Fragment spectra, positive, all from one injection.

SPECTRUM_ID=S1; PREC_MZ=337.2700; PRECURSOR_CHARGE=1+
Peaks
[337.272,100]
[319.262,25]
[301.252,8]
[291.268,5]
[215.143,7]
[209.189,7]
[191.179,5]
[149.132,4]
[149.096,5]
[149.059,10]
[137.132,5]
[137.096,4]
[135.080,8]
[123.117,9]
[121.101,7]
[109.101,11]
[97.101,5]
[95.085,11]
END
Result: Main product ions: 319.262 C21H35O2+, 109.101 C8H13+. Ion formula probably C21H37O3+. RT 17.5 min.

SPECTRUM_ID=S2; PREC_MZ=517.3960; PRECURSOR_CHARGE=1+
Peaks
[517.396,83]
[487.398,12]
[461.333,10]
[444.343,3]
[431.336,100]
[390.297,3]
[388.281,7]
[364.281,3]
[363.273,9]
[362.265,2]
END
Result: Unknown. RT 17.6 min.

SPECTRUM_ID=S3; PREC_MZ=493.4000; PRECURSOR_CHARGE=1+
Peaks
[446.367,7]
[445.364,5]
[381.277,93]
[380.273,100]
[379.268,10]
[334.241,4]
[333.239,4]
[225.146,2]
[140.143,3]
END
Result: No confident match or formula. RT 17.6 min.

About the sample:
Organism or sample type: Homo sapiens
MS platform: LTQ Orbitrap Velos
Sample metadata: treatment: mock infection; method: lipidomics LC-MS/MS positive mode, HSS T3 column, LTQ Orbitrap Velos; material: primary human airway epithelial cells; time: 0 h
Dataset: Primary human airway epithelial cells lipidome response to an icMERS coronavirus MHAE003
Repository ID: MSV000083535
